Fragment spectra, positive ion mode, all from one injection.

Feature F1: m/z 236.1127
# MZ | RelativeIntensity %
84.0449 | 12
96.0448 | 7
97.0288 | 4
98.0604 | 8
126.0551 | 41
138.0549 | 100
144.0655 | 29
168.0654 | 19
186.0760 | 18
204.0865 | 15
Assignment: Methyl 2-acetamido-2-deoxy-beta-D-glucopyranoside, C9H17NO6, [M+H]+, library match (level 2). SMILES COC1OC(CO)C(O)C(O)C1NC(C)=O A positional isomer or stereoisomer could give the same spectrum. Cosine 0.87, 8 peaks. Retention time: 51 s.
Peaks: m/z 84.0449 C4H6NO+ | m/z 96.0448 C5H6NO+ | m/z 126.0551 C6H8NO2+ | m/z 138.0549 C7H8NO2+ | m/z 144.0655 C6H10NO3+ | m/z 168.0654 C8H10NO3+ | m/z 186.0760 C8H12NO4+ | m/z 204.0865 C8H14NO5+ HexNAc oxonium

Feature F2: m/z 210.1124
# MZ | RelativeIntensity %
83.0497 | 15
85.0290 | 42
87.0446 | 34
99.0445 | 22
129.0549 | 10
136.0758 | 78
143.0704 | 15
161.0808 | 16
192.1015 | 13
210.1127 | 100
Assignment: Composition C11H16NO3+; not identified further. (p = 1.00). Retention time: 62 s.
Peaks: m/z 83.0497 C5H7O+ | m/z 85.0290 C4H5O2+ | m/z 87.0446 C4H7O2+ | m/z 99.0445 C5H7O2+ | m/z 129.0549 C6H9O3+ | m/z 136.0758 C8H10NO+ | m/z 143.0704 C7H11O3+ | m/z 192.1015 C11H14NO2+ | m/z 210.1127 C11H16NO3+ (precursor)

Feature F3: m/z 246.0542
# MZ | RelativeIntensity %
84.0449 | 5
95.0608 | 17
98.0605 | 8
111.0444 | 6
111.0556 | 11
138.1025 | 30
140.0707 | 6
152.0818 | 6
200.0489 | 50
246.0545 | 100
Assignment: Ion formula probably C8H12N3O4S+. (p = 0.89). Retention time: 79 s.
Peaks: m/z 84.0449 C4H6NO+ | m/z 95.0608 C5H7N2+ | m/z 98.0605 C5H8NO+ | m/z 111.0444 C6H7O2+ | m/z 111.0556 C5H7N2O+ | m/z 138.1025 C7H12N3+ | m/z 140.0707 C7H10NO2+ | m/z 152.0818 C7H10N3O+ | m/z 200.0489 C7H10N3O2S+ | m/z 246.0545 C8H12N3O4S+ (precursor)

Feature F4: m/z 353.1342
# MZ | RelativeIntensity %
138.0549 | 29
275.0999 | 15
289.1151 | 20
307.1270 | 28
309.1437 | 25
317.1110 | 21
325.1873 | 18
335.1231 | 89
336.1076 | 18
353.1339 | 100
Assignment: Composition C16H21N2O7+; not identified further. (p = 0.99). Retention time: 131 s.
Peaks: m/z 138.0549 C7H8NO2+ | m/z 275.0999 C11H17NO7+• | m/z 289.1151 C12H19NO7+• | m/z 335.1231 C16H19N2O6+ | m/z 336.1076 C16H18NO7+ | m/z 353.1339 C16H21N2O7+ (precursor)

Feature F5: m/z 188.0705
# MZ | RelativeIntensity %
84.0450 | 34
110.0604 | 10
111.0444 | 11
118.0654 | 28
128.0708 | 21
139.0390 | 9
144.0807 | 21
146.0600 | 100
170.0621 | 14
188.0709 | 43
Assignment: Composition C11H10NO2+; not identified further. (p = 1.00). Retention time: 133 s.
Peaks: m/z 84.0450 C4H6NO+ | m/z 111.0444 C6H7O2+ | m/z 118.0654 C8H8N+ | m/z 144.0807 C10H10N+ | m/z 146.0600 C9H8NO+ | m/z 188.0709 C11H10NO2+ (precursor)

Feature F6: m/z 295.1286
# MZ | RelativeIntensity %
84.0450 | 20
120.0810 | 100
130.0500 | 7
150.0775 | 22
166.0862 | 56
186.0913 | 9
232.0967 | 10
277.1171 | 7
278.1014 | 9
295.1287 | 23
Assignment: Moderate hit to Glutamylphenylalanine, NC(CCC(=O)NC(Cc1ccccc1)C(=O)O)C(=O)O; C14H18N2O5 as [M+H]+. The formula is firmer than the structure. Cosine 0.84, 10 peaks. Retention time: 183 s.
Peaks: m/z 84.0450 C4H6NO+ | m/z 120.0810 C8H10N+ | m/z 130.0500 C5H8NO3+ | m/z 166.0862 C9H12NO2+ | m/z 186.0913 C12H12NO+ | m/z 232.0967 C13H14NO3+ | m/z 295.1287 C14H19N2O5+ (precursor)

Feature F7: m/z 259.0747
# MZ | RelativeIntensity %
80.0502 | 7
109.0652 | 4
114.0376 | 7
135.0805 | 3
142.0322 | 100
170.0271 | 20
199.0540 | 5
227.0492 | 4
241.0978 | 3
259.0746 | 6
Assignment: Ion C10H15N2O4S+, likely [M+H]+ of C10H14N2O4S; structure open. Likely class: Carboxylic acids and derivatives. (p = 0.97). Retention time: 211 s.
Peaks: m/z 80.0502 C5H6N+ | m/z 114.0376 C5H8NS+ | m/z 142.0322 C6H8NOS+ | m/z 170.0271 C7H8NO2S+ | m/z 199.0540 C8H11N2O2S+ | m/z 227.0492 C9H11N2O3S+ | m/z 259.0746 C10H15N2O4S+ (precursor)

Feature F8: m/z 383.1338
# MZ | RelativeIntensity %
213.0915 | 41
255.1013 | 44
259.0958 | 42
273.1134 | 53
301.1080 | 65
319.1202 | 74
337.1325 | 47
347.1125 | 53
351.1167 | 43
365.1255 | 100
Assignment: Unknown. Retention time: 218 s.

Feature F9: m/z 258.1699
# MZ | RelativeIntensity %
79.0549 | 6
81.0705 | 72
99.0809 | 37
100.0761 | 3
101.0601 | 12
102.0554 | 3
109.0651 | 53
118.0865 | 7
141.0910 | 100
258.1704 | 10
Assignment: Composition C13H24NO4+; not identified further. (p = 0.99). Retention time: 233 s.
Peaks: m/z 79.0549 C6H7+ | m/z 81.0705 C6H9+ | m/z 99.0809 C6H11O+ | m/z 101.0601 C5H9O2+ | m/z 109.0651 C7H9O+ | m/z 118.0865 C5H12NO2+ | m/z 141.0910 C8H13O2+ | m/z 258.1704 C13H24NO4+ (precursor)

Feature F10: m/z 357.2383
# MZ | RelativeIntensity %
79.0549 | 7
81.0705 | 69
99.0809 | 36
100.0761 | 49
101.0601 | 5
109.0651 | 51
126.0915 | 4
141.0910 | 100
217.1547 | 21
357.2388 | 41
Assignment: Composition C18H33N2O5+; not identified further. (p = 0.93). Retention time: 245 s.
Peaks: m/z 79.0549 C6H7+ | m/z 81.0705 C6H9+ | m/z 99.0809 C6H11O+ | m/z 100.0761 C5H10NO+ | m/z 101.0601 C5H9O2+ | m/z 109.0651 C7H9O+ | m/z 126.0915 C7H12NO+ | m/z 141.0910 C8H13O2+ | m/z 217.1547 C10H21N2O3+ | m/z 357.2388 C18H33N2O5+ (precursor)

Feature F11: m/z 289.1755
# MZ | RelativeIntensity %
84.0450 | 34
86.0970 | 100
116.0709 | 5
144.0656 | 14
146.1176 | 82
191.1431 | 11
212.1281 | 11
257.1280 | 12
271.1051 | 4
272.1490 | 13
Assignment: Ion C13H25N2O5+, likely [M+H]+ of C13H24N2O5; structure open. (p = 0.97). Retention time: 253 s.
Peaks: m/z 84.0450 C4H6NO+ | m/z 86.0970 C5H12N+ | m/z 116.0709 C5H10NO2+ | m/z 144.0656 C6H10NO3+ | m/z 146.1176 C7H16NO2+ | m/z 212.1281 C11H18NO3+ | m/z 272.1490 C13H22NO5+
Candidates for C13H24N2O5 [M+H]+, with the chance of each: COC(=O)C(N)CCC(=O)NC(CC(C)C)C(=O)OC (in silico), p=0.13 | something else, p=0.87

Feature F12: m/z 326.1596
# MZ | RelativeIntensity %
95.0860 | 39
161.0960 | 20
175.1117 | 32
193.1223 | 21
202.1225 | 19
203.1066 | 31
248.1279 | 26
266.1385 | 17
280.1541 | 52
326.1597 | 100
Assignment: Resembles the [M+H]+ spectrum of 3-Pyrrolidineacetic acid, 2-carboxy-4-[(1Z,3E,5R)-5-carboxy-1-methyl-1,3-hexadien-1-yl]-, (2S,3S,4S)- (CC(=CC=CC(C)C(=O)O)C1CNC(C(=O)O)C1CC(=O)O, m/z 312.1442); the precursor differs by +CH2. 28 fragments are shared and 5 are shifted. So [M+H]+ of C16H23NO6. Suggests one more CH2 (methylated form or homolog). The link is tentative. Retention time: 262 s.
Peaks: m/z 95.0860 C7H11+ | m/z 161.0960 C11H13O+ | m/z 175.1117 C12H15O+ | m/z 193.1223 C12H17O2+ | m/z 202.1225 C13H16NO+ | m/z 203.1066 C13H15O2+ | m/z 248.1279 C14H18NO3+ | m/z 266.1385 C14H20NO4+ | m/z 280.1541 C15H22NO4+ | m/z 326.1597 C16H24NO6+ (precursor)

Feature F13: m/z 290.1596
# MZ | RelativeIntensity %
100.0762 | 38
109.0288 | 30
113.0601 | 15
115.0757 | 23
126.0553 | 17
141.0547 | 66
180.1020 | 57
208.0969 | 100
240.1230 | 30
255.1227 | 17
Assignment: Ion C13H24NO6+, likely [M+H]+ of C13H23NO6; structure open. (p = 0.90). Retention time: 284 s.
Peaks: m/z 100.0762 C5H10NO+ | m/z 109.0288 C6H5O2+ | m/z 113.0601 C6H9O2+ | m/z 115.0757 C6H11O2+ | m/z 126.0553 C6H8NO2+ | m/z 141.0547 C7H9O3+ | m/z 180.1020 C10H14NO2+ | m/z 208.0969 C11H14NO3+ | m/z 240.1230 C12H18NO4+ | m/z 255.1227 C13H19O5+

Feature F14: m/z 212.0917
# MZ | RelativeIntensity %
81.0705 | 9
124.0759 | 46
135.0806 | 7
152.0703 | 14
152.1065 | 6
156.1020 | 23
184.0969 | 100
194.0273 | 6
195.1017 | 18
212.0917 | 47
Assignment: Composition C10H14NO4+; not identified further. (p = 0.99). Retention time: 285 s.
Peaks: m/z 81.0705 C6H9+ | m/z 124.0759 C7H10NO+ | m/z 135.0806 C9H11O+ | m/z 152.0703 C8H10NO2+ | m/z 156.1020 C8H14NO2+ | m/z 184.0969 C9H14NO3+ | m/z 212.0917 C10H14NO4+ (precursor)

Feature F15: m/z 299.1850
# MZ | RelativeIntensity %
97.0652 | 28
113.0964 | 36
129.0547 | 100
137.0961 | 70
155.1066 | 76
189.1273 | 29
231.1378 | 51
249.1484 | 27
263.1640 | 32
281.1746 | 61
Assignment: Composition C16H27O5+; not identified further. (p = 1.00). Retention time: 391 s.
Peaks: m/z 97.0652 C6H9O+ | m/z 113.0964 C7H13O+ | m/z 129.0547 C6H9O3+ | m/z 137.0961 C9H13O+ | m/z 155.1066 C9H15O2+ | m/z 189.1273 C13H17O+ | m/z 231.1378 C15H19O2+ | m/z 249.1484 C15H21O3+ | m/z 263.1640 C16H23O3+ | m/z 281.1746 C16H25O4+

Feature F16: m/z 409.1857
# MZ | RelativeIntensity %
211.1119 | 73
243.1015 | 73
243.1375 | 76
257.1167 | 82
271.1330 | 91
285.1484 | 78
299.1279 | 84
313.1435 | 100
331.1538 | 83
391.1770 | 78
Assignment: No confident match or formula. Retention time: 410 s.

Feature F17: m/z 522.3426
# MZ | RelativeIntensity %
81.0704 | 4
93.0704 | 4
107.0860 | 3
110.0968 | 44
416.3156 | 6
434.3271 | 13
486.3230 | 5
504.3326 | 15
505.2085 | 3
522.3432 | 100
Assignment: Composition C29H48NO7+; not identified further. (p = 0.99). Retention time: 418 s.
Peaks: m/z 81.0704 C6H9+ | m/z 93.0704 C7H9+ | m/z 107.0860 C8H11+ | m/z 110.0968 C7H12N+ | m/z 416.3156 C26H42NO3+ | m/z 434.3271 C26H44NO4+ | m/z 486.3230 C29H44NO5+ | m/z 504.3326 C29H46NO6+ | m/z 522.3432 C29H48NO7+ (precursor)

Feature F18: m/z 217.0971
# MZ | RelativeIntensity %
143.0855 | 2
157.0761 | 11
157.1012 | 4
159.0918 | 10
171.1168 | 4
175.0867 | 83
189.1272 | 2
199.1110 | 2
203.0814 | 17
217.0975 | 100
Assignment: Ion C12H13N2O2+, likely [M+H]+ of C12H12N2O2; structure open. (p = 0.97). Retention time: 450 s.
Peaks: m/z 157.0761 C10H9N2+ | m/z 159.0918 C10H11N2+ | m/z 175.0867 C10H11N2O+ | m/z 203.0814 C11H11N2O2+ | m/z 217.0975 C12H13N2O2+ (precursor)

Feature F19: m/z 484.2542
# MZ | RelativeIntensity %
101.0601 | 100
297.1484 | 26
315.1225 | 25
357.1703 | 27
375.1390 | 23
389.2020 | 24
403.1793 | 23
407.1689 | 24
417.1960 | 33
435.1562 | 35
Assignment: Ion C24H38NO9+, likely [M+NH4]+ of C24H34O9; structure open. (p = 0.94). Retention time: 522 s.
Peaks: m/z 101.0601 C5H9O2+ | m/z 357.1703 C21H25O5+

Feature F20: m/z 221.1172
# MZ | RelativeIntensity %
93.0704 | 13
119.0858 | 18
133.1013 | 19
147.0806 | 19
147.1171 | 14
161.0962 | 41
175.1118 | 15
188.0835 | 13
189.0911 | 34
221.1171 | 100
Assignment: Level 3: related to the [M+H]+ ion of Methyl jasmonate, CCC=CCC1C(=O)CCC1CC(=O)OC, with -H4 (-4.0313 Da). 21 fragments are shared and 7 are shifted. Ion C13H17O3+, neutral C13H16O3. The link is tentative. Retention time: 523 s.
Peaks: m/z 93.0704 C7H9+ | m/z 119.0858 C9H11+ | m/z 147.0806 C10H11O+ | m/z 147.1171 C11H15+ | m/z 161.0962 C11H13O+ | m/z 175.1118 C12H15O+ | m/z 189.0911 C12H13O2+ | m/z 221.1171 C13H17O3+ (precursor)

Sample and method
Source given for the study: environmental samples
Instrument: Q Exactive
Preparation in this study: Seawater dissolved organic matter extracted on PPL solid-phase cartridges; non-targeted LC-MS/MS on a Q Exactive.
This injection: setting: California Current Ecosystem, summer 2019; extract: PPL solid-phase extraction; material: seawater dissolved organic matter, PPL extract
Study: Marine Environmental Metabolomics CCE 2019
